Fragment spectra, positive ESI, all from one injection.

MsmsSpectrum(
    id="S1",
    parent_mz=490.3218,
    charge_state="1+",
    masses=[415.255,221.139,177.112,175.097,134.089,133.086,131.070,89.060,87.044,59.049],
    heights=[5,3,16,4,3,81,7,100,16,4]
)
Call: Ion C21H48NO11+, likely [M+NH4]+ of C21H44O11; structure open. Class: Organooxygen compounds. Confidence 0.98. It comes off at 240 s.
Structure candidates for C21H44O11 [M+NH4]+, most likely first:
COCCOCCOCCOCCOCCOCCOCCOCCOCCOCCO 30%
OCCOCCOCCOCCOCCCOCCOCCOCCOCCOCCO (in silico) 3%
CC(O)COCCOCCOCCOCCOCCOCCOCCOCCOCCO 3%
none of these 64%
Peaks:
415.255 = C18H39O10+ (C3H9NO lost)
177.112 = C8H17O4+
133.086 = C6H13O3+
131.070 = C6H11O3+
89.060 = C4H9O2+
87.044 = C4H7O2+
59.049 = C3H7O+

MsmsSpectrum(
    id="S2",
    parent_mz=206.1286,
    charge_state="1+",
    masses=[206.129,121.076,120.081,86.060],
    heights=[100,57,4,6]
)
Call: Ion C11H16N3O+, likely [M+H]+ of C11H15N3O; structure open. Confidence 0.75. It comes off at 242 s.
Peaks:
206.129 = C11H16N3O+ (precursor)
121.076 = C7H9N2+ (C4H7NO lost)
120.081 = C8H10N+ (C3H6N2O lost)
86.060 = C4H8NO+ (C7H8N2 lost)

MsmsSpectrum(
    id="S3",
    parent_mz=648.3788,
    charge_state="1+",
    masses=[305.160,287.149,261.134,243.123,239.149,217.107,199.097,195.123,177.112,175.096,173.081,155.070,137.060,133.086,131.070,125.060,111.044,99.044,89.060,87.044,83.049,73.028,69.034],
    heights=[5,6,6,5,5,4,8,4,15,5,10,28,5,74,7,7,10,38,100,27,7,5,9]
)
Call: Ion C28H58NO15+, likely [M+NH4]+ of C28H54O15; structure open. Confidence 0.96. It comes off at 242 s.
Structure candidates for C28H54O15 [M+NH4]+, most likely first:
OCCOCCOCCOCCOCCOCCOC1COC2C(OCCOCCOCCOCCOCCO)COC12 (in silico) 14%
none of these 86%
Peaks:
305.160 = C14H25O7+
287.149 = C14H23O6+
261.134 = C12H21O6+
243.123 = C12H19O5+
239.149 = C10H23O6+
217.107 = C10H17O5+
199.097 = C10H15O4+
177.112 = C8H17O4+
175.096 = C8H15O4+
173.081 = C8H13O4+
155.070 = C8H11O3+
137.060 = C8H9O2+
133.086 = C6H13O3+
131.070 = C6H11O3+
125.060 = C7H9O2+
111.044 = C6H7O2+
99.044 = C5H7O2+
89.060 = C4H9O2+
87.044 = C4H7O2+
83.049 = C5H7O+
73.028 = C3H5O2+
69.034 = C4H5O+

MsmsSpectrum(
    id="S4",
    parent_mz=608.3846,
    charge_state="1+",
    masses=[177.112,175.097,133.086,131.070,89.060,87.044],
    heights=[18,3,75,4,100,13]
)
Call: Formula C26H54O14, ion [M+NH4]+. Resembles HO-PEG13-OH (C(COCCOCCOCCOCCO)OCCOCCOCCOCCOCCOCCOCCOCCO) but not peak for peak; possibly an isomer. It comes off at 243 s.
Peaks:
177.112 = C8H17O4+
133.086 = C6H13O3+
89.060 = C4H9O2+
87.044 = C4H7O2+

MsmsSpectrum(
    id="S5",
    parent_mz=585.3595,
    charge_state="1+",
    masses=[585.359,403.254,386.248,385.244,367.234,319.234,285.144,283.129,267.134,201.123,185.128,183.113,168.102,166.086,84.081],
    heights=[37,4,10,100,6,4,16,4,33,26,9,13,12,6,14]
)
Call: [M+H]+, C27H48N6O8, O=C1CCC(=O)NCCCCCN(O)C(=O)CCC(=O)NCCCCCN(O)C(=O)CCC(=O)NCCCCCN1, dehydroxynocardamine [level 2]. Compound class: Macrolactams. It comes off at 243 s.
Peaks:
585.359 = C27H49N6O8+ (precursor)
403.254 = C18H35N4O6+ (C9H14N2O2 lost)
385.244 = C18H33N4O5+
319.234 = C14H31N4O4+
267.134 = C13H19N2O4+
201.123 = C9H17N2O3+
185.128 = C9H17N2O2+
183.113 = C9H15N2O2+
168.102 = C9H14NO2+
166.086 = C9H12NO2+
84.081 = C5H10N+

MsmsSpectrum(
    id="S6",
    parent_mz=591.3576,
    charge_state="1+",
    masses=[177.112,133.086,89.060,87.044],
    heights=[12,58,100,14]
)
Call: Neutral formula C26H54O14 ([M+H]+); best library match HO-PEG13-OH, SMILES OCCOCCOCCOCCOCCOCCOCCOCCOCCOCCOCCOCCOCCO. Isomers are not excluded. It comes off at 245 s.
Peaks:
177.112 = C8H17O4+
133.086 = C6H13O3+
89.060 = C4H9O2+
87.044 = C4H7O2+

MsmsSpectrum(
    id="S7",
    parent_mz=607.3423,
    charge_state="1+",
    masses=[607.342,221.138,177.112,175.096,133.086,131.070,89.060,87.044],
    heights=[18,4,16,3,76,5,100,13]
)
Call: Neutral formula C27H48N6O8 ([M+Na]+); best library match dehydroxynocardamine, SMILES C1CCNC(=O)CCC(=O)NCCCCCNC(=O)CCC(=O)N(O)CCCCCNC(=O)CCC(=O)N(O)CC1. Belongs to Macrolactams. It comes off at 251 s.
Peaks:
607.342 = C27H48N6NaO8+ (precursor)
175.096 = C8H15O4+
131.070 = C6H11O3+
87.044 = C4H7O2+

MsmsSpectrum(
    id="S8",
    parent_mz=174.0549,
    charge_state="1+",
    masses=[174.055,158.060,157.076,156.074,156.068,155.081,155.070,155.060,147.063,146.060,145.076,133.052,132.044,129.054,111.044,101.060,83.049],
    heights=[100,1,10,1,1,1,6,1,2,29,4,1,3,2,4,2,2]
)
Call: Ion C10H8NO2+, likely [M+H]+ of C10H7NO2; structure open. Confidence 0.92. It comes off at 254 s.
Structure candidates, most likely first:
(2-oxo-2,3-dihydro-1H-indol-3-yl)acetic acid, O=C(O)CC1C(O)=Nc2ccccc21 as [M+H-H2O]+ 12%
4-quinolinecarboxylic acid, O=C(O)c1ccnc2ccccc12 as [M+H]+ 6%
none of these 82%
Peaks:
174.055 = C10H8NO2+ (precursor)
146.060 = C9H8NO+ (CO lost)
132.044 = C8H6NO+ (C2H2O lost)

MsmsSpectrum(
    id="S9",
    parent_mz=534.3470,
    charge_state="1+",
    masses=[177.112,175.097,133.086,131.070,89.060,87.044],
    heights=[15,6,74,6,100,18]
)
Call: Ion C23H52NO12+, likely [M+NH4]+ of C23H48O12; structure open. Class: Organooxygen compounds. Confidence 0.99. It comes off at 256 s.
Structure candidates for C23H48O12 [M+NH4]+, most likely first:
CC(O)COCCOCCOCCOCCOCCOCCOCCOCCOCCOCCO 30%
COCCOCCOCCOCCOCCOCCOCCOCCOCCOCCOCCO 28%
OCCCOCCOCCOCCOCCOCCOCCOCCOCCOCCOCCO 12%
CC(CO)OCCOCCOCCOCCOCCOCCOCCOCCOCCOCCO (in silico) 3%
none of these 27%
Peaks:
177.112 = C8H17O4+
175.097 = C8H15O4+
133.086 = C6H13O3+
131.070 = C6H11O3+
89.060 = C4H9O2+
87.044 = C4H7O2+

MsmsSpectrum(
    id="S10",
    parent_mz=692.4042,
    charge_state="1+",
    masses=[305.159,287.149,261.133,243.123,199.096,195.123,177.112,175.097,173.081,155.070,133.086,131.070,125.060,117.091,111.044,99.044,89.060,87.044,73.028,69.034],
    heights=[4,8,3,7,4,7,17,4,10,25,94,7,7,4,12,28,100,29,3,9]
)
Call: Ion C30H62NO16+, likely [M+NH4]+ of C30H58O16; structure open. Confidence 0.97. It comes off at 257 s.
Peaks:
287.149 = C14H23O6+
243.123 = C12H19O5+
199.096 = C10H15O4+
195.123 = C8H19O5+
177.112 = C8H17O4+
173.081 = C8H13O4+
155.070 = C8H11O3+
133.086 = C6H13O3+
131.070 = C6H11O3+
125.060 = C7H9O2+
111.044 = C6H7O2+
99.044 = C5H7O2+
89.060 = C4H9O2+
87.044 = C4H7O2+
69.034 = C4H5O+

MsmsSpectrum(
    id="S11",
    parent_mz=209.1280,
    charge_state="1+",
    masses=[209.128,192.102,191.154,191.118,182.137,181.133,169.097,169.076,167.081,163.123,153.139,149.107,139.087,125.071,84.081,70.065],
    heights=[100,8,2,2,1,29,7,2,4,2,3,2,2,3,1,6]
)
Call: Composition C11H17N2O2+; not identified further. Confidence 0.99. It comes off at 258 s.
Peaks:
209.128 = C11H17N2O2+ (precursor)
192.102 = C11H14NO2+ (NH3 lost)
191.118 = C11H15N2O+ (H2O lost)
181.133 = C10H17N2O+ (CO lost)
169.097 = C8H13N2O2+ (C3H4 lost)
167.081 = C8H11N2O2+ (C3H6 lost)
163.123 = C10H15N2+ (CH2O2 lost)
153.139 = C9H17N2+ (C2O2 lost)
149.107 = C9H13N2+ (C2H4O2 lost)
139.087 = C7H11N2O+ (C4H6O lost)
125.071 = C6H9N2O+ (C5H8O lost)
70.065 = C4H8N+ (C7H9NO2 lost)

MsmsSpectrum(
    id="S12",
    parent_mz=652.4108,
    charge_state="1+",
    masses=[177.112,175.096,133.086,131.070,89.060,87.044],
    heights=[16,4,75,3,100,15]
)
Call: Level 3: C28H58O15 | [M+NH4]+ | HO-PEG14-OH or isomer | C(COCCOCCOCCO)OCCOCCOCCOCCOCCOCCOCCOCCOCCOCCO. It comes off at 258 s.
Peaks:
177.112 = C8H17O4+
175.096 = C8H15O4+
133.086 = C6H13O3+
131.070 = C6H11O3+
89.060 = C4H9O2+
87.044 = C4H7O2+

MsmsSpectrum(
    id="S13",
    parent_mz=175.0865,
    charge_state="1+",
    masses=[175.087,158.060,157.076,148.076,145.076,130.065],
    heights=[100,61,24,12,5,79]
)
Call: Composition C10H11N2O+; not identified further. Confidence 0.98. It comes off at 259 s.
Peaks:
175.087 = C10H11N2O+ (precursor)
158.060 = C10H8NO+ (NH3 lost)
157.076 = C10H9N2+ (H2O lost)
148.076 = C9H10NO+ (HCN lost)
145.076 = C9H9N2+ (CH2O lost)
130.065 = C9H8N+ (CH3NO lost)

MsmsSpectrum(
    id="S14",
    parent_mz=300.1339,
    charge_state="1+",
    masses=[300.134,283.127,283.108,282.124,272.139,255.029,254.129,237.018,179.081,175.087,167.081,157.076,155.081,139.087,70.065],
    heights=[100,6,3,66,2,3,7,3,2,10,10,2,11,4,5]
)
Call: Ion C16H18N3O3+, likely [M+H]+ of C16H17N3O3; structure open. Confidence 0.95. It comes off at 261 s.
Structure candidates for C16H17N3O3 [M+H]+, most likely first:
O=C1C2CC3(O)c4ccccc4NC3N2C(=O)C2CCCN12 45%
O=C1NC(CC23OC2Nc2ccccc23)C(=O)N2CCCC12 (in silico) 3%
none of these 52%
Peaks:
300.134 = C16H18N3O3+ (precursor)
283.108 = C16H15N2O3+ (NH3 lost)
282.124 = C16H16N3O2+ (H2O lost)
254.129 = C15H16N3O+ (CH2O2 lost)
175.087 = C10H11N2O+ (C6H7NO2 lost)
167.081 = C8H11N2O2+ (C8H7NO lost)
155.081 = C7H11N2O2+ (C9H7NO lost)
139.087 = C7H11N2O+ (C9H7NO2 lost)
70.065 = C4H8N+

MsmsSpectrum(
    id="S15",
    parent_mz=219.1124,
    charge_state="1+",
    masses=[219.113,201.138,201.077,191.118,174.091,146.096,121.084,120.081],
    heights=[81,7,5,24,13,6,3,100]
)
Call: Ion C12H15N2O2+, likely [M+H]+ of C12H14N2O2; structure open. Class: Carboxylic acids and derivatives. Confidence 0.87. It comes off at 262 s.
Structure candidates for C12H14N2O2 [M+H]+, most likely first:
Cyclo(L-Phe-Ala), CC1NC(=O)C(Cc2ccccc2)NC1=O 31%
none of these 69%
Peaks:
219.113 = C12H15N2O2+ (precursor)
191.118 = C11H15N2O+ (CO lost)
174.091 = C11H12NO+ (CH3NO lost)
146.096 = C10H12N+ (C2H3NO2 lost)
120.081 = C8H10N+ (C4H5NO2 lost)

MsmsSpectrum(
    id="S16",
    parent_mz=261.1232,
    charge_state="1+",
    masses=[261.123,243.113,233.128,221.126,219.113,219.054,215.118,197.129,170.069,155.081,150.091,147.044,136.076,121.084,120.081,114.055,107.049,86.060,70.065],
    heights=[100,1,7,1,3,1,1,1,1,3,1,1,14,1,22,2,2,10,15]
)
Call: Composition C14H17N2O3+; not identified further. Class: Carboxylic acids and derivatives. Confidence 1.00. It comes off at 269 s.
Peaks:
261.123 = C14H17N2O3+ (precursor)
233.128 = C13H17N2O2+ (CO lost)
219.113 = C12H15N2O2+ (C2H2O lost)
155.081 = C7H11N2O2+ (C7H6O lost)
150.091 = C9H12NO+ (C5H5NO2 lost)
147.044 = C9H7O2+ (C5H10N2O lost)
136.076 = C8H10NO+ (C6H7NO2 lost)
120.081 = C8H10N+ (C6H7NO3 lost)
114.055 = C5H8NO2+ (C9H9NO lost)
107.049 = C7H7O+ (C7H10N2O2 lost)
86.060 = C4H8NO+ (C10H9NO2 lost)
70.065 = C4H8N+ (C10H9NO3 lost)

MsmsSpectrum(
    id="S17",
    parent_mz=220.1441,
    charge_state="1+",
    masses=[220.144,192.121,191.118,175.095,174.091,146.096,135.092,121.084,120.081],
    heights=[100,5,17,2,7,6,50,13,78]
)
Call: Ion C12H18N3O+, likely [M+H]+ of C12H17N3O; structure open. Confidence 0.79. It comes off at 274 s.
Peaks:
220.144 = C12H18N3O+ (precursor)
191.118 = C11H15N2O+ (CH3N lost)
174.091 = C11H12NO+ (CH6N2 lost)
146.096 = C10H12N+ (C2H6N2O lost)
135.092 = C8H11N2+ (C4H7NO lost)
120.081 = C8H10N+ (C4H8N2O lost)

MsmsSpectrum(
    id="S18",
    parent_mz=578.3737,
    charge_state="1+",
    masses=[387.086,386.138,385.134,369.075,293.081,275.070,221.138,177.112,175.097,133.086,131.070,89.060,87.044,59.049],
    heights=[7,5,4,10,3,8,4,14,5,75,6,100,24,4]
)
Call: Ion C25H56NO13+, likely [M+NH4]+ of C25H52O13; structure open. Class: Organooxygen compounds. Confidence 0.97. It comes off at 276 s.
Structure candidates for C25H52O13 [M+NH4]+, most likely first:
COCCOCCOCCOCCOCCOCCOCCOCCOCCOCCOCCOCCO 30%
CC(O)COCCOCCOCCOCCOCCOCCOCCOCCOCCOCCOCCO 13%
OCCCOCCOCCOCCOCCOCCOCCOCCOCCOCCOCCOCCO (in silico) 4%
none of these 53%
Peaks:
177.112 = C8H17O4+
175.097 = C8H15O4+
133.086 = C6H13O3+
131.070 = C6H11O3+
89.060 = C4H9O2+
87.044 = C4H7O2+

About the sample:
Sample origin: Micromonospora chokoriensis
Acquired on: Q Exactive
Preparation in this study: Bligh and Dyer liquid-liquid extraction of agar-grown cultures; dried lower layer reconstituted in methanol; LC-MS/MS on Q Exactive.
Method: Q Exactive
Extract: Bligh and Dyer extraction, lower layer, methanol reconstituted
Medium: A1 agar
Project: Micromonospora DesFerrioxamines
Keywords: Micromonospora, Desferrioxamine, Ferrioxamine
